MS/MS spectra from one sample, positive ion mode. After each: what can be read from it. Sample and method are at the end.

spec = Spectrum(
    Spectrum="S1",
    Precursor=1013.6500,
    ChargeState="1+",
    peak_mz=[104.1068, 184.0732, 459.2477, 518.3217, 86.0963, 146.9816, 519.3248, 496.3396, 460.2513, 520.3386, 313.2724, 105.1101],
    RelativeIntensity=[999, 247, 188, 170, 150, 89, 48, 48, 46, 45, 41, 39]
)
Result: Ion formula C48H100N2NaO14P2+; adduct and structure open. Class: Glycerophospholipids. (p = 0.99). RT = 307 s.
Assigned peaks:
- 86.0963: C5H12N+
- 104.1068: C5H14NO+
- 146.9816: C2H5NaO4P+

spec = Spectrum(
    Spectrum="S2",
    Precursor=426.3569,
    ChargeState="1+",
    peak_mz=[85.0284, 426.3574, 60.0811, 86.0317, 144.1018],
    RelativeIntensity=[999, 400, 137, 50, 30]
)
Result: Ion formula C25H48NO4+; adduct and structure open. Class: Fatty Acyls. (p = 1.00). RT = 308 s.
Assigned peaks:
- 60.0811: C3H10N+
- 85.0284: C4H5O2+
- 426.3574: precursor

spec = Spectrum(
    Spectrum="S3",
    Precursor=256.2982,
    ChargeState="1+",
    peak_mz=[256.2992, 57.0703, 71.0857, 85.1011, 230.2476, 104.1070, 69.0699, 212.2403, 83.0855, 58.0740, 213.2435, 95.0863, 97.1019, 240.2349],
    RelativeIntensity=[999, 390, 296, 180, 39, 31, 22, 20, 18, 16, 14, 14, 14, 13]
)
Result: Ion formula C17H38N+; adduct and structure open. Class: Organonitrogen compounds. (p = 1.00). RT = 309 s.
Assigned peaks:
- 57.0703: C4H9+
- 69.0699: C5H9+
- 71.0857: C5H11+
- 83.0855: C6H11+
- 85.1011: C6H13+
- 256.2992: precursor

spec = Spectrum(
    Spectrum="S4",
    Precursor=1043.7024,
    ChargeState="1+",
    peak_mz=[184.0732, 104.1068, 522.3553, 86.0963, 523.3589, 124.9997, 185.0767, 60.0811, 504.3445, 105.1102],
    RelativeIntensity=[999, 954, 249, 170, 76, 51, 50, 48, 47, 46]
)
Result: Ion formula C52H105N2O14P2+; adduct and structure open. Class: Glycerophospholipids. (p = 0.99). RT = 310 s.
Assigned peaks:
- 60.0811: C3H10N+
- 86.0963: C5H12N+
- 104.1068: C5H14NO+
- 124.9997: C2H6O4P+
- 184.0732: C5H15NO4P+

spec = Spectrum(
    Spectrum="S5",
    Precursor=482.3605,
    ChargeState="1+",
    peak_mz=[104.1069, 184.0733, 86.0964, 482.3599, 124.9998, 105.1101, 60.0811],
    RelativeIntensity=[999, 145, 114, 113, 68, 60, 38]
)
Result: C24H52NO6P, seen as [M+H]+: LPC O-16:0. Class: ether lysophosphatidylcholine. RT = 311 s.
Assigned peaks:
- 60.0811: C3H10N+
- 86.0964: C5H12N+
- 104.1069: C5H14NO+
- 124.9998: C2H6O4P+
- 184.0733: C5H15NO4P+
- 482.3599: precursor

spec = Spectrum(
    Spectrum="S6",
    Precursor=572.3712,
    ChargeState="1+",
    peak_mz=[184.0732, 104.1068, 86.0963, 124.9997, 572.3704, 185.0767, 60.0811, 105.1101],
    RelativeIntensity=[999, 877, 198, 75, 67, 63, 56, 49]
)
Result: Level 3: LPC 22:4 | C30H54NO7P | [M+H]+. RT = 311 s.
Assigned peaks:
- 60.0811: C3H10N+
- 86.0963: C5H12N+
- 104.1068: C5H14NO+
- 124.9997: C2H6O4P+
- 184.0732: C5H15NO4P+
- 572.3704: precursor

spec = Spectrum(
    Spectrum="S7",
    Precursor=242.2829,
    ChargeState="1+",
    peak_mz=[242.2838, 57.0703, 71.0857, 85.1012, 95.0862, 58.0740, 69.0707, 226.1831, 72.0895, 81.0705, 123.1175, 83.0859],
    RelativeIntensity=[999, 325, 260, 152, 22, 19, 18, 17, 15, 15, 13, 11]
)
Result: Ion formula C16H36N+; adduct and structure open. Class: Organonitrogen compounds. (p = 1.00). RT = 312 s.
Assigned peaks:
- 57.0703: C4H9+
- 69.0707: C5H9+
- 71.0857: C5H11+
- 85.1012: C6H13+
- 242.2838: precursor

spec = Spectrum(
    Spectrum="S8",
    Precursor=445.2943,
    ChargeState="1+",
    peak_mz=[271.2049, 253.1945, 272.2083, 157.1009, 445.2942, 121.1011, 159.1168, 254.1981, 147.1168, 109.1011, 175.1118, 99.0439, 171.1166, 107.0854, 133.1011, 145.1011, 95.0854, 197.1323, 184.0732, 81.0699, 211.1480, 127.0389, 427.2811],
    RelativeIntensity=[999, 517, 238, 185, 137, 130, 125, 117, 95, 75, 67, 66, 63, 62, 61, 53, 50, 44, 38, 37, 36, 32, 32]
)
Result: C27H41O5+; most likely C27H40O5 as [M+H]+. No structure assigned. Class: Steroids and steroid derivatives. (p = 0.98). RT = 314 s.
Assigned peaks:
- 95.0854: C7H11+
- 99.0439: C5H7O2+
- 107.0854: C8H11+
- 109.1011: C8H13+
- 121.1011: C9H13+
- 133.1011: C10H13+
- 145.1011: C11H13+
- 147.1168: C11H15+
- 157.1009: C12H13+
- 159.1168: C12H15+
- 171.1166: C13H15+
- 175.1118: C12H15O+
- 197.1323: C15H17+
- 253.1945: C19H25+
- 271.2049: C19H27O+
- 445.2942: precursor

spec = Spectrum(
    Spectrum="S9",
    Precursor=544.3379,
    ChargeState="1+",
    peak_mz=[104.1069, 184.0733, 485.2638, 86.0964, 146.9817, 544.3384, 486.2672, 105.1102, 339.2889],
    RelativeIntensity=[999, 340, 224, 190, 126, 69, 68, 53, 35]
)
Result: [M+Na]+ of C26H52NO7P. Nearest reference: LPC 18:1; the fit is partial. Double-bond position and branching are not determined. (lysophosphatidylcholine). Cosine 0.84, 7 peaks. RT = 314 s.
Assigned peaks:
- 86.0964: C5H12N+
- 104.1069: C5H14NO+
- 146.9817: C2H5NaO4P+
- 339.2889: C21H39O3+
- 485.2638: C23H43NaO7P+ loss of C3H9N
- 544.3384: precursor

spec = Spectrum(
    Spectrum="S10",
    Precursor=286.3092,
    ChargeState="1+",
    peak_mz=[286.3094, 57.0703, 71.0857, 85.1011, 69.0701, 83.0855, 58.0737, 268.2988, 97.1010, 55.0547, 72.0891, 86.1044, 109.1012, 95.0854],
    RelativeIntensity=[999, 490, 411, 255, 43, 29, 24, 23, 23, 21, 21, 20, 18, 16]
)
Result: Ion formula C18H40NO+; adduct and structure open. (p = 1.00). RT = 316 s.
Assigned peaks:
- 55.0547: C4H7+
- 57.0703: C4H9+
- 69.0701: C5H9+
- 71.0857: C5H11+
- 83.0855: C6H11+
- 85.1011: C6H13+
- 97.1010: C7H13+
- 268.2988: C18H38N+ loss of H2O
- 286.3094: precursor

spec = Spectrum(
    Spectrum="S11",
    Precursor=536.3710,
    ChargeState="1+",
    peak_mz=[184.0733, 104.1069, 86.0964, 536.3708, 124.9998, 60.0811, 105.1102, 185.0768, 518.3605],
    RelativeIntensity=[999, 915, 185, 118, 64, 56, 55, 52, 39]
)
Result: lysophosphatidylcholine; LPC 19:1; C27H54NO7P; [M+H]+. RT = 317 s.
Assigned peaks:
- 60.0811: C3H10N+
- 86.0964: C5H12N+
- 104.1069: C5H14NO+
- 124.9998: C2H6O4P+
- 184.0733: C5H15NO4P+
- 536.3708: precursor

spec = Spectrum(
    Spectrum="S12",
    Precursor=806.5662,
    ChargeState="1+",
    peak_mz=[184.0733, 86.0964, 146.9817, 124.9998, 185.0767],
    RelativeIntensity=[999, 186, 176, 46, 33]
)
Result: [M+H]+ of PC 38:6, C46H80NO8P. (p = 0.96). RT = 318 s.
Assigned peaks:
- 86.0964: C5H12N+
- 124.9998: C2H6O4P+
- 184.0733: C5H15NO4P+

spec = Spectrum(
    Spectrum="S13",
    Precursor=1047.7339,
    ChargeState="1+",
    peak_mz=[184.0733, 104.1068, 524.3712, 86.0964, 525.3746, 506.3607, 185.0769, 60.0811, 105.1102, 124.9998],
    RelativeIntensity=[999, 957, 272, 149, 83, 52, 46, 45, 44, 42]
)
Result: Ion formula C52H109N2O14P2+; adduct and structure open. Class: Glycerophospholipids. (p = 0.99). RT = 320 s.
Assigned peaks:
- 60.0811: C3H10N+
- 86.0964: C5H12N+
- 104.1068: C5H14NO+
- 124.9998: C2H6O4P+
- 184.0733: C5H15NO4P+

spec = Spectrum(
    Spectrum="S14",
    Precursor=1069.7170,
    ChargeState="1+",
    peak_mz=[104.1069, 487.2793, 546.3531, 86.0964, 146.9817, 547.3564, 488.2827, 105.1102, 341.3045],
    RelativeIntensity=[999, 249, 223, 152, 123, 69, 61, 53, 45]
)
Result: Ion formula C52H108N2NaO14P2+; adduct and structure open. Class: Glycerophospholipids. (p = 0.99). RT = 320 s.
Assigned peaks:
- 86.0964: C5H12N+
- 104.1069: C5H14NO+
- 146.9817: C2H5NaO4P+

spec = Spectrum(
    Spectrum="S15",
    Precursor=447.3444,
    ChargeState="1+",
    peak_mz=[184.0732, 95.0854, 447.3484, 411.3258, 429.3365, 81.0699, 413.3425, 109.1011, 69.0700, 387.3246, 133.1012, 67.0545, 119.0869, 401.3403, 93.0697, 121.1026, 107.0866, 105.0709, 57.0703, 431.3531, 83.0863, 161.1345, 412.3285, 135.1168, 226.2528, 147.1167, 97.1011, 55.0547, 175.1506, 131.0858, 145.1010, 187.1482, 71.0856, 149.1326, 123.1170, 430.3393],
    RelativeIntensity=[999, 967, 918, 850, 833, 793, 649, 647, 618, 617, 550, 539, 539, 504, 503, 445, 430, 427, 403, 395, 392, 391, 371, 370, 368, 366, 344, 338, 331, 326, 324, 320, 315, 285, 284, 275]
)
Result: The ion is best explained as C28H47O4+. RT = 322 s.
Assigned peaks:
- 55.0547: C4H7+
- 57.0703: C4H9+
- 67.0545: C5H7+
- 69.0700: C5H9+
- 71.0856: C5H11+
- 81.0699: C6H9+
- 83.0863: C6H11+
- 93.0697: C7H9+
- 95.0854: C7H11+
- 97.1011: C7H13+
- 109.1011: C8H13+
- 123.1170: C9H15+
- 131.0858: C10H11+
- 133.1012: C10H13+
- 135.1168: C10H15+
- 145.1010: C11H13+
- 147.1167: C11H15+
- 149.1326: C11H17+
- 184.0732: C9H12O4+•
- 187.1482: C14H19+
- 387.3246: C26H43O2+ loss of C2H4O2
- 401.3403: C27H45O2+ loss of CH2O2
- 411.3258: C28H43O2+ loss of 2 H2O
- 429.3365: C28H45O3+ loss of H2O
- 447.3484: precursor

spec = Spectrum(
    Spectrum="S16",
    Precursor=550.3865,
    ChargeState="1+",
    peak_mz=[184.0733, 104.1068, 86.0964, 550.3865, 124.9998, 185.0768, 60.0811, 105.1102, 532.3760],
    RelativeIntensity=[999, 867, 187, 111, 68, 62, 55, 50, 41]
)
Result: Fragments are those of a lysophosphatidylcholine. Mass fits LPC 20:1, C28H56NO7P, as [M+H]+. RT = 323 s.
Assigned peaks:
- 60.0811: C3H10N+
- 86.0964: C5H12N+
- 104.1068: C5H14NO+
- 124.9998: C2H6O4P+
- 184.0733: C5H15NO4P+
- 532.3760: C28H55NO6P+ loss of H2O
- 550.3865: precursor

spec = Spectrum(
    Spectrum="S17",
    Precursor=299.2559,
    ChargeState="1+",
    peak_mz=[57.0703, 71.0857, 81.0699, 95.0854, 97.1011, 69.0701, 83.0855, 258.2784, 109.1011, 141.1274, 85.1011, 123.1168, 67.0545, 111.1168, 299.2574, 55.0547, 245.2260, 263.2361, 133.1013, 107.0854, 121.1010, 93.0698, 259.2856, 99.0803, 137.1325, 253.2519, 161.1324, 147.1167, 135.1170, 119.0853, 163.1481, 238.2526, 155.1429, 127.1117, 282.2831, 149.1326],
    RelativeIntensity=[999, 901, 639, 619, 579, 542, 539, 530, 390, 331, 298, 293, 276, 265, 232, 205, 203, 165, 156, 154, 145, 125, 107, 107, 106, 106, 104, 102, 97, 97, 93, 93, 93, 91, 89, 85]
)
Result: Ion formula C18H35O3+; adduct and structure open. Class: Fatty Acyls. (p = 1.00). RT = 324 s.
Assigned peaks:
- 55.0547: C4H7+
- 57.0703: C4H9+
- 67.0545: C5H7+
- 69.0701: C5H9+
- 71.0857: C5H11+
- 81.0699: C6H9+
- 83.0855: C6H11+
- 85.1011: C6H13+
- 93.0698: C7H9+
- 95.0854: C7H11+
- 97.1011: C7H13+
- 99.0803: C6H11O+
- 107.0854: C8H11+
- 109.1011: C8H13+
- 111.1168: C8H15+
- 119.0853: C9H11+
- 121.1010: C9H13+
- 123.1168: C9H15+
- 127.1117: C8H15O+
- 133.1013: C10H13+
- 135.1170: C10H15+
- 137.1325: C10H17+
- 141.1274: C9H17O+
- 147.1167: C11H15+
- 149.1326: C11H17+
- 155.1429: C10H19O+
- 161.1324: C12H17+
- 163.1481: C12H19+
- 245.2260: C18H29+ loss of 3 H2O
- 253.2519: C17H33O+ loss of CH2O2
- 263.2361: C18H31O+ loss of 2 H2O
- 299.2574: precursor

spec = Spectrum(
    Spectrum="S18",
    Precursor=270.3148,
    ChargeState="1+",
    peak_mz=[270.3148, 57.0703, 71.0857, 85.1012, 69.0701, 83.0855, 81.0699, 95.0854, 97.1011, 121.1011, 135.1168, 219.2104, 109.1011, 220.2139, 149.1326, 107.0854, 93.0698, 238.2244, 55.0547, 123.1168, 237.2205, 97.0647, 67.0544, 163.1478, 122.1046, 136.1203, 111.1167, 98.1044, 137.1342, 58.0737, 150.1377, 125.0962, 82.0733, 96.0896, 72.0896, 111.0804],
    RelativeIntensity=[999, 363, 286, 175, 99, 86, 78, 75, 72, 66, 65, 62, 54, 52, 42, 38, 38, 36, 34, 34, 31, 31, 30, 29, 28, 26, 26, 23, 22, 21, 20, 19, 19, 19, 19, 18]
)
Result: Ion formula C18H40N+; adduct and structure open. (p = 0.92). RT = 325 s.
Assigned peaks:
- 55.0547: C4H7+
- 57.0703: C4H9+
- 69.0701: C5H9+
- 71.0857: C5H11+
- 83.0855: C6H11+
- 85.1012: C6H13+
- 97.1011: C7H13+
- 111.1167: C8H15+
- 270.3148: precursor

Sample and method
Species: Homo sapiens
Acquired on: Q Exactive
Preparation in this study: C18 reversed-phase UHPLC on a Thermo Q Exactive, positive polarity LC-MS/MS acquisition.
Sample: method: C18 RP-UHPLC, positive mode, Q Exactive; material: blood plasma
Title: ONR HumanStudy
Tags: Sleep
Accession: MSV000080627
